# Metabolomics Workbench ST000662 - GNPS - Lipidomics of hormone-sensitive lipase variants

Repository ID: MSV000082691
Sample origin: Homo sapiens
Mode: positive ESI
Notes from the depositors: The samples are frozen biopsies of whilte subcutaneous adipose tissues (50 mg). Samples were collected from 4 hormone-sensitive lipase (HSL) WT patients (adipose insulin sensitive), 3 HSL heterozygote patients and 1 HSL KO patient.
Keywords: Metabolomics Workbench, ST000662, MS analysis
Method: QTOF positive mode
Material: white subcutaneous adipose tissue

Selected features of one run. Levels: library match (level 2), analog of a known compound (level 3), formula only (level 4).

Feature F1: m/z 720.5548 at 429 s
579.5349:100[C37H71O4+] 720.5543:21[C39H79NO8P+ precursor] 580.5546:14 253.2533:6[C17H33O+] 296.2960:5[C19H38NO+] 327.2907:5[C20H39O3+] 580.7675:5 577.7050:4 580.9179:3
-> Lipid: PE 34:0 (C39H78NO8P, [M+H]+). Sum composition; the individual chains are not resolved.

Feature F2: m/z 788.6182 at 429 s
788.6169:100[C44H87NO8P+ precursor] 184.0737:33[C5H15NO4P+] 786.1189:7 125.0007:3[C2H6O4P+] 184.8561:3 524.3721:3[C26H55NO7P+] 185.0742:2 86.0989:1 504.3445:1
-> Fragments are those of a phosphatidylcholine. Mass fits PC 36:1, C44H86NO8P, as [M+H]+.

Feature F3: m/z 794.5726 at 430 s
653.5509:100[C43H73O4+] 184.0735:98[C5H15NO4P+] 735.5323:39[C43H76O7P+ (loss of C2H5NO)] 788.6185:11 611.5463:7 792.0937:6 605.5483:6[C39H73O4+] 589.5563:4[C39H73O3+] 759.6102:4
-> The ion is C45H81NO8P+. Likely class: Glycerophospholipids.

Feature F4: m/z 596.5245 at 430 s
561.4887:100[C36H65O4+ (loss of H2O + NH3)] 596.5259:52[C36H70NO5+ precursor] 299.2598:43[C18H35O3+] 337.2746:38[C21H37O3+] 311.2585:24[C19H35O3+] 325.2755:23[C20H37O3+] 579.5022:9[C36H67O5+ (loss of NH3)] 339.2895:8[C21H39O3+] 297.2432:6[C18H33O3+] 263.2381:3
-> Fragments are those of a diacylglycerol. Mass fits DG 33:2, C36H66O5, as [M+NH4]+. Only the total of carbons and double bonds is known.

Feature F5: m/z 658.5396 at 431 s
658.5437:100[C41H72NO5+ precursor] 337.2748:77[C21H37O3+] 641.5140:39[C41H69O5+ (loss of NH3)] 339.2900:29[C21H39O3+] 623.5045:28[C41H67O4+ (loss of H2O + NH3)] 361.2754:12[C23H37O3+] 599.5034:7[C39H67O4+ (loss of C2H5NO)] 359.2577:6[C23H35O3+] 269.2278:6[C20H29+] 311.2584:5[C19H35O3+] 287.2375:5[C20H31O+] 203.1810:5[C15H23+] 430.3697:4[C28H48NO2+] 593.3801:4 267.2082:4 201.1620:3 263.2378:3[C18H31O+] 285.2209:3[C20H29O+]
-> DG 38:6, C41H68O5, [M+NH4]+; diacylglycerol by its class-specific fragments.

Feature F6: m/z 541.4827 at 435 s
523.4734:100[C33H63O4+ (loss of H2O)] 285.2430:43[C17H33O3+] 313.2744:42[C19H37O3+] 541.4855:4[C33H65O5+ precursor]
-> Likely formula C33H64O5 ([M+H]+, ion C33H65O5+). Likely class: Glycerolipids.

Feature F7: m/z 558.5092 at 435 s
313.2749:100[C19H37O3+] 285.2434:99[C17H33O3+] 523.4730:81[C33H63O4+ (loss of H2O + NH3)] 558.5108:13[C33H68NO5+ precursor] 541.4847:10[C33H65O5+ (loss of NH3)] 211.2062:5[C14H27O+] 239.2375:4
-> Lipid: DG 14:0_16:0 (C33H64O5, [M+NH4]+). Branching and the place of the chain on the backbone are not determined.

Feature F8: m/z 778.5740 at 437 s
778.5848:100[C45H81NO7P+ precursor] 387.2907:27[C25H39O3+] 392.2935:11 637.5580:9[C43H73O3+] 761.3072:8 361.2743:6[C23H37O3+] 418.3087:3 579.5348:3[C37H71O4+] 184.0742:2[C5H15NO4P+] 720.5594:2 549.4893:2[C35H65O4+] 510.3027:2[C27H45NO6P+] 760.5634:1[C45H79NO6P+ (loss of H2O)] 389.3063:1[C25H41O3+] 575.5027:1[C37H67O4+] 505.3544:1
-> The ion is C45H81NO7P+. Likely class: Glycerophospholipids.

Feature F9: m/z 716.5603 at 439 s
716.5616:100[C40H79NO7P+ precursor] 339.2910:54[C21H39O3+] 378.2784:26 575.5404:14[C38H71O3+] 325.2757:4[C20H37O3+] 353.3052:3[C22H41O3+] 462.2998:3[C23H45NO6P+] 392.2930:3 698.5458:2 327.2916:2 293.2863:2 280.3005:2
-> Likely formula C40H78NO7P ([M+H]+, ion C40H79NO7P+). Likely class: Glycerophospholipids.

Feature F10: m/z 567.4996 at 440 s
549.4897:100[C35H65O4+ (loss of H2O)] 549.5413:43 567.4987:43[C35H67O5+ precursor] 313.2741:33[C19H37O3+] 285.2431:32[C17H33O3+] 339.2901:30[C21H39O3+] 311.2588:24[C19H35O3+] 265.2723:21 264.2691:18 531.5339:6
-> Likely formula C35H66O5 ([M+H]+, ion C35H67O5+). Likely class: Glycerolipids.

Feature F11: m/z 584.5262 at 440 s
549.4876:100[C35H65O4+ (loss of H2O + NH3)] 313.2740:79[C19H37O3+] 339.2899:78[C21H39O3+] 311.2584:76[C19H35O3+] 285.2431:73[C17H33O3+] 584.5248:14[C35H70NO5+ precursor] 567.4986:13[C35H67O5+ (loss of NH3)] 265.2532:3 211.2060:3
-> Fragments are those of a diacylglycerol. Mass fits DG 32:1, C35H66O5, as [M+NH4]+.

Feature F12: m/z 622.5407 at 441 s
587.5045:100[C38H67O4+ (loss of H2O + NH3)] 622.5416:67[C38H72NO5+ precursor] 337.2744:56[C21H37O3+] 325.2747:51[C20H37O3+] 604.6031:47 605.5145:28[C38H69O5+ (loss of NH3)] 264.2687:22[C18H34N+] 339.2900:10[C21H39O3+] 327.2899:9[C20H39O3+] 335.2590:8[C21H35O3+] 323.2589:6[C20H35O3+] 586.5934:5 282.2794:4 263.2375:3
-> The ion is C38H72NO5+. Likely class: Glycerolipids.

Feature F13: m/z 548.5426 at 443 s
548.5399:100[C36H70NO2+ precursor] 236.2376:31[C16H30N+] 264.2696:19[C18H34N+] 530.5299:9[C36H68NO+ (loss of H2O)] 254.2486:4[C16H32NO+] 282.2820:3 224.2370:2[C15H30N+] 252.2681:2[C17H34N+] 518.5266:2 312.3294:1 284.2933:1
-> The ion is C36H70NO2+. Likely class: Sphingolipids.

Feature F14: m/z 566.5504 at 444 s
548.5407:100[C36H70NO2+ (loss of H2O)] 236.2373:35[C16H30N+] 566.5540:20[C36H72NO3+ precursor] 264.2686:20[C18H34N+] 530.5301:12[C36H68NO+ (loss of 2 H2O)] 254.2482:5[C16H32NO+] 224.2371:3
-> Likely formula C36H71NO3 ([M+H]+, ion C36H72NO3+). Likely class: Sphingolipids.

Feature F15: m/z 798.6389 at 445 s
798.6349:100[C46H89NO7P+ precursor] 184.0735:11[C5H15NO4P+] 657.5757:9 411.0479:7 217.0183:4 605.0778:2 763.6296:2 549.4821:1 739.5228:1 612.5699:1 587.0631:1 736.5529:1 465.3213:1 523.4699:1[C33H63O4+] 738.5247:1 796.0836:1 656.5734:1[C39H79NO4P+] 59.0633:1
-> Level 3: PC O-38:3 | C46H88NO7P | [M+H]+. Only the total of carbons and double bonds is known.

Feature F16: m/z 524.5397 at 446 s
524.5402:100[C34H70NO2+ precursor] 268.3010:49[C18H38N+] 506.5296:43[C34H68NO+ (loss of H2O)] 256.2635:11[C16H34NO+] 286.3120:8[C18H40NO+] 507.4792:5 522.8943:2 95.0856:2[C7H11+]
-> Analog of Cer 35:1;O2; mass difference -27.9949, -CO. So [M+H]+ of C34H69NO2. Treat the relationship as a lead only.

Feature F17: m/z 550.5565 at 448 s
266.2849:100[C18H36N+] 532.5461:88[C36H70NO+ (loss of H2O)] 284.2955:47[C18H38NO+] 298.3483:4[C20H44N+] 268.2997:3 548.8823:3
-> The ion is C36H72NO2+.

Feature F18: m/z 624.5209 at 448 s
624.5222:100[C37H70NO6+ precursor] 407.3163:33[C25H43O4+] 519.4429:29[C33H59O4+] 327.2540:23[C19H35O4+] 607.3949:12 495.2672:7 589.5074:5[C37H67NO4+•] 379.2862:5[C23H39O4+] 409.3311:5[C25H45O4+] 437.3640:4[C27H49O4+] 606.6182:4 353.2709:4[C21H37O4+] 463.3780:4[C29H51O4+] 551.3273:4 263.2365:3[C18H31O+] 325.2372:3[C19H33O4+] 607.5139:3 439.2056:3
-> [M+NH4]+ of TG 34:2, C37H66O6 (rule-based lipid annotation).

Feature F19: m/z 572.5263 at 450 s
537.4890:100[C34H65O4+ (loss of H2O + NH3)] 299.2594:59[C18H35O3+] 313.2749:55[C19H37O3+] 572.5320:39[C34H70NO5+ precursor] 327.2905:7[C20H39O3+] 285.2433:7[C17H33O3+] 555.4993:6[C34H67O5+ (loss of NH3)]
-> Lipid: DG 15:0_16:0 (C34H66O5, [M+NH4]+). The spectrum gives chain length, not branching or attachment site.

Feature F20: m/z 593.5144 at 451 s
575.5055:100[C37H67O4+ (loss of H2O)] 313.2751:79[C19H37O3+] 593.5163:68[C37H69O5+ precursor] 337.2755:49[C21H37O3+] 263.2381:12[C18H31O+] 339.2905:6[C21H39O3+] 245.2270:5[C18H29+] 311.2592:4[C19H35O3+] 262.2537:4 239.2379:3
-> Likely formula C37H68O5 ([M+H]+, ion C37H69O5+). Likely class: Glycerolipids.

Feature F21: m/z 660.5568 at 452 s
339.2910:100[C21H39O3+] 660.5569:76[C41H74NO5+ precursor] 643.5297:69[C41H71O5+ (loss of NH3)] 313.2740:58[C19H37O3+] 625.5200:39[C41H69O4+ (loss of H2O + NH3)] 387.2906:36[C25H39O3+] 361.2749:21[C23H37O3+] 287.2375:17[C20H31O+] 269.2272:9[C20H29+] 203.1795:7[C15H23+] 295.2434:5[C22H31+] 201.1639:3
-> Fragments are those of a diacylglycerol. Mass fits DG 38:5, C41H70O5, as [M+NH4]+.

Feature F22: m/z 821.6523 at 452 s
821.6530:100[C46H91N2NaO6P+ precursor] 762.5755:19[C43H82NNaO6P+ (loss of C3H9N)] 638.5860:11 761.4223:8 184.0739:4 576.5045:1 786.6278:1 763.6060:1[C43H85N2NaO5P+ (loss of C3H6O)] 522.4594:1 548.3967:1 813.6822:1 804.6448:1 578.5205:1 819.0579:1 530.3986:1 524.4056:1 803.6561:1 529.3864:1
-> Lipid SM 41:2;O2 (C46H91N2O6P, [M+Na]+); chains and positions are not fixed.

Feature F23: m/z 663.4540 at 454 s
607.3914:100[C38H56O4P+ (loss of C4H8)] 551.3289:76[C34H48O4P+] 663.4542:74[C42H64O4P+ precursor] 495.2666:55[C30H40O4P+] 439.2047:24[C26H32O4P+] 383.1421:11[C22H24O4P+] 327.0801:5 661.3527:4
-> C42H63O4P, seen as [M+H]+. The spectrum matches Tris(2,4-di-tert-butylphenyl)phosphate, CC(C)(C)c1ccc(OP(=O)(Oc2ccc(C(C)(C)C)cc2C(C)(C)C)Oc2ccc(C(C)(C)C)cc2C(C)(C)C)c(C(C)(C)C)c1 (MSI level 2). A positional isomer or stereoisomer could give the same spectrum. Class: Organic acids and derivatives > Organic phosphoric acids and derivatives.

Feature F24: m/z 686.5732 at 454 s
686.5731:100[C43H76NO5+ precursor] 669.5463:63[C43H73O5+ (loss of NH3)] 495.2647:38 339.2915:29[C21H39O3+] 651.5359:27[C43H71O4+ (loss of H2O + NH3)] 439.2039:26 551.3297:25 337.2754:25[C21H37O3+] 389.3072:18[C25H41O3+] 387.2906:17[C25H39O3+] 383.1414:14 607.3894:8 327.0798:7 313.2552:6[C22H33O+] 315.2696:4[C22H35O+] 297.2567:3[C22H33+] 295.2446:2 215.1804:2
-> [M+NH4]+ of DG 40:6, C43H72O5 (rule-based lipid annotation). Only the total of carbons and double bonds is known.

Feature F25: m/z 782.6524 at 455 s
641.5874:100[C43H77O3+] 509.3844:74[C30H53O6+] 747.6127:57[C46H83O7+ (loss of H2O + NH3)] 577.5197:42[C37H69O4+] 483.3698:37[C28H51O6+] 390.3100:29 391.3117:20[C24H41NO3+•] 227.1295:20[C12H19O4+] 765.6421:19 491.3739:17 389.3042:16[C25H41O3+] 393.2958:9 392.2935:8 394.2989:7[C23H40NO4+] 184.0753:5[C12H10NO+]
-> The ion is C46H88NO8+. Likely class: Glycerolipids.

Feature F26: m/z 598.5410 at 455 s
563.5051:100[C36H67O4+ (loss of H2O + NH3)] 339.2910:48[C21H39O3+] 299.2594:44[C18H35O3+] 598.5424:31[C36H72NO5+ precursor] 325.2747:14[C20H37O3+] 313.2751:14[C19H37O3+] 581.5136:9[C36H69O5+ (loss of NH3)] 327.2909:4[C20H39O3+] 311.2591:4
-> diacylglycerol; DG 15:0_18:1; C36H68O5; [M+NH4]+. Double-bond positions are not determined.

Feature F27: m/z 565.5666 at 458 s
565.5667:100[C36H73N2O2+ precursor] 310.3116:30[C20H40NO+] 282.2796:28[C18H36NO+] 327.3380:11[C20H43N2O+] 299.3063:9[C18H39N2O+] 281.2958:9[C18H37N2+] 309.3267:8[C20H41N2+] 547.5580:4[C36H71N2O+ (loss of H2O)] 371.0539:2 372.0574:1 563.7904:1 283.3202:1
-> The ion is C36H73N2O2+. Likely class: Fatty Acyls.

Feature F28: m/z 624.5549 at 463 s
589.5201:100[C38H69O4+ (loss of H2O + NH3)] 624.5577:43[C38H74NO5+ precursor] 339.2903:37[C21H39O3+] 325.2743:35[C20H37O3+] 327.2901:30[C20H39O3+] 337.2746:28[C21H37O3+] 607.5317:9[C38H71O5+ (loss of NH3)]
-> Fragments are those of a diacylglycerol. Mass fits DG 35:2, C38H70O5, as [M+NH4]+.

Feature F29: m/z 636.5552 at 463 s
601.5205:100[C39H69O4+ (loss of H2O + NH3)] 636.5577:35[C39H74NO5+ precursor] 339.2905:35[C21H39O3+] 337.2751:31[C21H37O3+] 619.5316:22[C39H71O5+ (loss of NH3)] 341.3065:9[C21H41O3+] 335.2589:8[C21H35O3+] 313.2751:5[C19H37O3+] 363.2915:4[C23H39O3+]
-> DG 18:1_18:2, C39H70O5, [M+NH4]+; diacylglycerol by its class-specific fragments.
